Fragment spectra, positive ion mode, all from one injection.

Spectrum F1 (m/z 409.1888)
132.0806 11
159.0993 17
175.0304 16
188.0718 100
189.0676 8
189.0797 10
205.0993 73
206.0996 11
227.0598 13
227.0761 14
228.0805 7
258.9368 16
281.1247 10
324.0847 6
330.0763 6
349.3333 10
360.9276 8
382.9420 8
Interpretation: Composition C22H25N4O4+; not identified further. Eluted at 1.4 min.
Assigned peaks: m/z 132.0806 C9H10N+ | m/z 188.0718 C11H10NO2+ | m/z 189.0676 C10H9N2O2+ | m/z 227.0761 C8H11N4O4+ | m/z 228.0805 C17H10N+ | m/z 281.1247 C12H17N4O4+

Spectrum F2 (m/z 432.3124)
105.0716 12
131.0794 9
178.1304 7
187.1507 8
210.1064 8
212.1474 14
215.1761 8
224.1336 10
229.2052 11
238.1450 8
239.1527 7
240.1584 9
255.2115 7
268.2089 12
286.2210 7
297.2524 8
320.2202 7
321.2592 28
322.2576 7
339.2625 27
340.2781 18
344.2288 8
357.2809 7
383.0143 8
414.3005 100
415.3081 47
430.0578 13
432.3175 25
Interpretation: Composition C26H42NO4+; not identified further. Eluted at 3.7 min.
Assigned peaks: m/z 105.0716 C8H9+ | m/z 238.1450 C13H20NO3+ | m/z 240.1584 C13H22NO3+ | m/z 255.2115 C19H27+ | m/z 268.2089 C19H26N+ | m/z 320.2202 C19H30NO3+ | m/z 321.2592 C24H33+ | m/z 357.2809 C24H37O2+ loss of C2H5NO2 | m/z 414.3005 C26H40NO3+ loss of H2O

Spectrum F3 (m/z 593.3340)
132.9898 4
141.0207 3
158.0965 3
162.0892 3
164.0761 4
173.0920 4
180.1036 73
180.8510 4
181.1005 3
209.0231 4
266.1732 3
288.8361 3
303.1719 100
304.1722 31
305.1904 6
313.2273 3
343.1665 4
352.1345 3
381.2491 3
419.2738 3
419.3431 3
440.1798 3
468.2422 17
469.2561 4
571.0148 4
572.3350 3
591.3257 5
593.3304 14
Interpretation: C33H45N4O6+; most likely C33H44N4O6 as [M+H]+. No structure assigned. Eluted at 3.8 min.
Possible structures for C33H44N4O6 [M+H]+ (probability): Urobilinogen, CCC1=C(C)C(Cc2[nH]c(Cc3[nH]c(CC4NC(=O)C(C)=C4CC)c(C)c3CCC(=O)O)c(CCC(=O)O)c2C)NC1=O, p=0.47 | CCC1=C(C)C(Cc2[nH]c(Cc3[nH]c(CC4NC(=O)C(CC)=C4C)c(C)c3CCC(=O)O)c(CCC(=O)O)c2C)NC1=O, p=0.14 | other, p=0.39
Assigned peaks: m/z 180.1036 C10H14NO2+ | m/z 305.1904 C22H25O+ | m/z 468.2422 C27H34NO6+ | m/z 469.2561 C28H37O6+

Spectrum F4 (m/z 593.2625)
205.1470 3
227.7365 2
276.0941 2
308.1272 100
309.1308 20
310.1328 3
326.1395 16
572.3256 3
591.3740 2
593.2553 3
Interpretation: Composition C34H38N2NaO6+; not identified further. Eluted at 3.9 min.

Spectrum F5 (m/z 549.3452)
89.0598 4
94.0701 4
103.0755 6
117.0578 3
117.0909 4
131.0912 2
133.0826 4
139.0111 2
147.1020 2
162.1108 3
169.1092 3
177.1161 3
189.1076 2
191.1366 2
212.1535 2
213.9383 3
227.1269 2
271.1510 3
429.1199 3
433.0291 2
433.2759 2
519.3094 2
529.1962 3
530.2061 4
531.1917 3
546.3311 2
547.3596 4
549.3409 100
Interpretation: Unassigned. Eluted at 4.0 min.

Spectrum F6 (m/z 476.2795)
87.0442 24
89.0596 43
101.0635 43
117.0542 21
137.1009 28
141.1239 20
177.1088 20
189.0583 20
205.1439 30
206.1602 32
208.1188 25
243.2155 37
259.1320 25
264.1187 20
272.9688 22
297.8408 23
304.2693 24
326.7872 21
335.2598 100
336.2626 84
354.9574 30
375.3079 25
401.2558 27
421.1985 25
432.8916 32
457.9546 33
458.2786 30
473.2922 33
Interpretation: [M+H]+ of LPE 18:3, C23H42NO7P (rule-based lipid annotation). Eluted at 4.1 min.
Assigned peaks: m/z 87.0442 C4H7O2+ | m/z 89.0596 C4H9O2+ | m/z 117.0542 C5H9O3+ | m/z 205.1439 C10H21O4+ | m/z 335.2598 C21H35O3+ | m/z 336.2626 C17H39NO3P+

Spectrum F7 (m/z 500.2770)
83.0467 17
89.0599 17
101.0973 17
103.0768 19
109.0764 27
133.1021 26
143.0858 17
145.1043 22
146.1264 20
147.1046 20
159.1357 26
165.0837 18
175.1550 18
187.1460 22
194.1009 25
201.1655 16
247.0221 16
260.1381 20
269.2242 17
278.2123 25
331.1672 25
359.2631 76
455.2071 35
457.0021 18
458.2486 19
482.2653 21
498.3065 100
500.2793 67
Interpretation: Level 3: LPE 20:5 | C25H42NO7P | [M+H]+. Double-bond position and branching are not determined. Eluted at 4.1 min.
Assigned peaks: m/z 101.0973 C6H13O+ | m/z 103.0768 C5H11O2+ | m/z 133.1021 C10H13+ | m/z 143.0858 C11H11+ | m/z 187.1460 C14H19+ | m/z 201.1655 C15H21+ | m/z 260.1381 C12H23NO3P+ | m/z 269.2242 C20H29+ | m/z 278.2123 C17H28NO2+ | m/z 331.1672 C16H28O5P+ | m/z 482.2653 C25H41NO6P+ loss of H2O | m/z 500.2793 C25H43NO7P+ precursor

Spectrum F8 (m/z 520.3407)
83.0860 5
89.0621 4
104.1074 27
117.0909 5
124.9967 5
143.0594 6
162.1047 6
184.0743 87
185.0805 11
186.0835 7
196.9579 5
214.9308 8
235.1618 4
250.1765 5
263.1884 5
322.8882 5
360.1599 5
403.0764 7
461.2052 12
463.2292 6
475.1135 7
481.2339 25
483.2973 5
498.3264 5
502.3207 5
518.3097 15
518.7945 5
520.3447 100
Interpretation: Lipid: LPC 18:2 (C26H50NO7P, [M+H]+). Eluted at 4.3 min.
Assigned peaks: m/z 83.0860 C6H11+ | m/z 104.1074 C5H14NO+ | m/z 117.0909 C6H13O2+ | m/z 520.3447 C26H51NO7P+ precursor

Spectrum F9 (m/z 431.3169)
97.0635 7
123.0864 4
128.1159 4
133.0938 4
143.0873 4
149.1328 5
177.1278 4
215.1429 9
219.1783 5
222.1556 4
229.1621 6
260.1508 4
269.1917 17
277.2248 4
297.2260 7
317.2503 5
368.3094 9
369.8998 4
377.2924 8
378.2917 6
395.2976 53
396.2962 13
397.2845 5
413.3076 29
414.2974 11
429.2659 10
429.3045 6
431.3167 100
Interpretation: Composition C27H43O4+; not identified further. Eluted at 4.4 min.
Assigned peaks: m/z 97.0635 C6H9O+ | m/z 143.0873 C11H11+ | m/z 149.1328 C11H17+ | m/z 177.1278 C12H17O+ | m/z 215.1429 C15H19O+ | m/z 269.1917 C19H25O+ | m/z 317.2503 C21H33O2+ | m/z 395.2976 C27H39O2+ loss of 2 H2O | m/z 413.3076 C27H41O3+ loss of H2O | m/z 431.3167 C27H43O4+ precursor

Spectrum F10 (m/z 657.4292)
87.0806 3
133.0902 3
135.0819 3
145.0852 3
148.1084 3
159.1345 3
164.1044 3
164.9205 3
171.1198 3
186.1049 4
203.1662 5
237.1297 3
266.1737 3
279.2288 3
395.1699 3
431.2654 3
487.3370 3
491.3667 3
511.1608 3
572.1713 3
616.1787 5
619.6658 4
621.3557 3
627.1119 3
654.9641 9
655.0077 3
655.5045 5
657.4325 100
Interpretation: No confident match or formula. Eluted at 5.0 min.

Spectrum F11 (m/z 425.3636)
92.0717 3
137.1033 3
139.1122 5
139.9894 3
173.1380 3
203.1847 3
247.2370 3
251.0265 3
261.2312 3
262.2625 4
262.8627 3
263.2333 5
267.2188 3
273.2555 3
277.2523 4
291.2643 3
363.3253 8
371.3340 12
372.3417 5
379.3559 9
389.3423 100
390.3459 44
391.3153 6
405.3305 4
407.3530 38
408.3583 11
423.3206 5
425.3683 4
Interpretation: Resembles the [M+H]+ spectrum of PGE1 alcohol (CCCCCC(O)C=CC1C(O)CC(=O)C1CCCCCCCO, m/z 341.2686); the precursor differs by +C6H12. 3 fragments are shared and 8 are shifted. Ion C26H49O4+, neutral C26H48O4. The scaffold is a hypothesis. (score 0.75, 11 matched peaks). Eluted at 5.0 min.
Assigned peaks: m/z 363.3253 C24H43O2+ loss of C2H6O2 | m/z 371.3340 C26H43O+ loss of 3 H2O | m/z 389.3423 C26H45O2+ loss of 2 H2O | m/z 407.3530 C26H47O3+ loss of H2O

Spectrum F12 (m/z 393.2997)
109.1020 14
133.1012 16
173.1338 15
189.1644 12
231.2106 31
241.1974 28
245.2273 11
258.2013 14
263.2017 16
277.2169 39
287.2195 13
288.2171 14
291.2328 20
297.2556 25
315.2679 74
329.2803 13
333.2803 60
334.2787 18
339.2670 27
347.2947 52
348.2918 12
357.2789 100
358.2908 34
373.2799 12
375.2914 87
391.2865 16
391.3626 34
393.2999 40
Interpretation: Composition C24H41O4+; not identified further. Eluted at 5.1 min.
Assigned peaks: m/z 109.1020 C8H13+ | m/z 133.1012 C10H13+ | m/z 173.1338 C13H17+ | m/z 189.1644 C14H21+ | m/z 231.2106 C17H27+ | m/z 245.2273 C18H29+ | m/z 263.2017 C17H27O2+ | m/z 277.2169 C18H29O2+ | m/z 287.2195 C16H31O4+ | m/z 291.2328 C19H31O2+ | m/z 297.2556 C22H33+ loss of C2H8O4 | m/z 315.2679 C22H35O+ loss of C2H6O3 | m/z 329.2803 C23H37O+ loss of CH2O2 + H2O | m/z 333.2803 C22H37O2+ loss of C2H4O2 | m/z 339.2670 C24H35O+ loss of 3 H2O | m/z 347.2947 C23H39O2+ loss of CH2O2 | m/z 357.2789 C24H37O2+ loss of 2 H2O | m/z 375.2914 C24H39O3+ loss of H2O | m/z 393.2999 C24H41O4+ precursor

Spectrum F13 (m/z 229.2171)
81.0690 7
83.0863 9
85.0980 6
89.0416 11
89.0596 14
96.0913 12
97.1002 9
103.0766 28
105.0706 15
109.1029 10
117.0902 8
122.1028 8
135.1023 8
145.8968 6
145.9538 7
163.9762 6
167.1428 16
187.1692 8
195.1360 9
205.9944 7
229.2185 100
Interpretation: Composition C14H29O2+; not identified further. Eluted at 5.1 min.
Assigned peaks: m/z 81.0690 C6H9+ | m/z 83.0863 C6H11+ | m/z 97.1002 C7H13+ | m/z 103.0766 C5H11O2+ | m/z 109.1029 C8H13+ | m/z 117.0902 C6H13O2+ | m/z 167.1428 C11H19O+ loss of C3H10O | m/z 187.1692 C11H23O2+ loss of C3H6 | m/z 229.2185 C14H29O2+ precursor

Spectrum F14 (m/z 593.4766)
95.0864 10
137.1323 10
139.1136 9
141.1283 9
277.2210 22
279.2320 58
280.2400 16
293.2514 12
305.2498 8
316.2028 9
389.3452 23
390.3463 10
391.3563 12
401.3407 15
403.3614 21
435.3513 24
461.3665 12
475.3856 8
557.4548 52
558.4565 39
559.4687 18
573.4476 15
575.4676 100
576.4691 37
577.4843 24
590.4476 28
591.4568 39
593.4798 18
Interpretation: Composition C36H65O6+; not identified further. Eluted at 5.6 min.
Assigned peaks: m/z 95.0864 C7H11+ | m/z 137.1323 C10H17+ | m/z 139.1136 C9H15O+ | m/z 141.1283 C9H17O+ | m/z 279.2320 C18H31O2+ | m/z 305.2498 C20H33O2+ | m/z 389.3452 C26H45O2+ | m/z 391.3563 C26H47O2+ | m/z 401.3407 C27H45O2+ | m/z 403.3614 C27H47O2+ | m/z 435.3513 C27H47O4+ | m/z 461.3665 C29H49O4+ | m/z 557.4548 C36H61O4+ loss of 2 H2O | m/z 575.4676 C36H63O5+ loss of H2O | m/z 593.4798 C36H65O6+ precursor

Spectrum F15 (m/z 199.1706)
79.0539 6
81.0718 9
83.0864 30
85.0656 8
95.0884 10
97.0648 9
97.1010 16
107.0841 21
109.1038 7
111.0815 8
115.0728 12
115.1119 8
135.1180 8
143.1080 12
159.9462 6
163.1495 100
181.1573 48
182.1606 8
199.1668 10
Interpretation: Composition C12H23O2+; not identified further. Eluted at 5.8 min.
Assigned peaks: m/z 79.0539 C6H7+ | m/z 81.0718 C6H9+ | m/z 83.0864 C6H11+ | m/z 85.0656 C5H9O+ | m/z 97.0648 C6H9O+ | m/z 97.1010 C7H13+ | m/z 107.0841 C8H11+ loss of C4H12O2 | m/z 111.0815 C7H11O+ loss of C5H12O | m/z 115.1119 C7H15O+ loss of C5H8O | m/z 135.1180 C10H15+ loss of C2H8O2 | m/z 143.1080 C8H15O2+ loss of C4H8 | m/z 163.1495 C12H19+ loss of 2 H2O | m/z 181.1573 C12H21O+ loss of H2O

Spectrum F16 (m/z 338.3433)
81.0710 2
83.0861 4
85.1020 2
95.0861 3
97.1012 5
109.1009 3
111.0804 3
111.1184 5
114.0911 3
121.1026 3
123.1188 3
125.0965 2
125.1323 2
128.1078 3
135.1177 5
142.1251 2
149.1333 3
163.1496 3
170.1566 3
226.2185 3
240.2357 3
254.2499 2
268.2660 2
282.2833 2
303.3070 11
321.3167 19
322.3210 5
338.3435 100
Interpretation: Lipid FA 22:1 amide (C22H43NO, [M+H]+); chains and positions are not fixed. Eluted at 6.0 min.
Assigned peaks: m/z 81.0710 C6H9+ | m/z 83.0861 C6H11+ | m/z 85.1020 C6H13+ | m/z 95.0861 C7H11+ | m/z 97.1012 C7H13+ | m/z 109.1009 C8H13+ | m/z 111.0804 C7H11O+ | m/z 111.1184 C8H15+ | m/z 114.0911 C6H12NO+ | m/z 121.1026 C9H13+ | m/z 123.1188 C9H15+ | m/z 125.0965 C8H13O+ | m/z 125.1323 C9H17+ | m/z 128.1078 C7H14NO+ | m/z 135.1177 C10H15+ | m/z 149.1333 C11H17+ | m/z 163.1496 C12H19+ | m/z 226.2185 C14H28NO+ | m/z 254.2499 C16H32NO+ loss of C6H12 | m/z 268.2660 C17H34NO+ loss of C5H10 | m/z 303.3070 C22H39+ loss of H2O + NH3 | m/z 321.3167 C22H41O+ loss of NH3 | m/z 338.3435 C22H44NO+ precursor

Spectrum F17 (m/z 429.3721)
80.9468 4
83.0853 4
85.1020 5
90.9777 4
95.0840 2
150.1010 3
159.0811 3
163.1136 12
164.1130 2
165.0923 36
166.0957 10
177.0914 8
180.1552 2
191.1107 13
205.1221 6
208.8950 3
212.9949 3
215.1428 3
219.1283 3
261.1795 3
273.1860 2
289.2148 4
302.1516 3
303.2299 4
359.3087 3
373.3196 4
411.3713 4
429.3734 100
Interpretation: Composition C29H49O2+; not identified further. Eluted at 6.5 min.
Assigned peaks: m/z 83.0853 C6H11+ | m/z 85.1020 C6H13+ | m/z 95.0840 C7H11+ | m/z 159.0811 C11H11O+ | m/z 163.1136 C11H15O+ | m/z 165.0923 C10H13O2+ | m/z 177.0914 C11H13O2+ | m/z 205.1221 C13H17O2+ | m/z 215.1428 C15H19O+ | m/z 273.1860 C18H25O2+ | m/z 289.2148 C19H29O2+ | m/z 303.2299 C20H31O2+ | m/z 429.3734 C29H49O2+ precursor

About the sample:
Organism: Homo sapiens
MS platform: maXis
Study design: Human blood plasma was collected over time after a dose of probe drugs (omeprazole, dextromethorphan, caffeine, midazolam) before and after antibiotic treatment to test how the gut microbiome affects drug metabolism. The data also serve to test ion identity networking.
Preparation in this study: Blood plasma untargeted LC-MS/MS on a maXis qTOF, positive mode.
Sample: material: blood plasma; treatment: probe drugs (omeprazole, dextromethorphan, caffeine, midazolam); time: 000 min after dosing; method: LC-MS/MS positive mode maXis; clinical group: before antibiotics
Dataset: INN - Drug Metabolism Blood
Tags: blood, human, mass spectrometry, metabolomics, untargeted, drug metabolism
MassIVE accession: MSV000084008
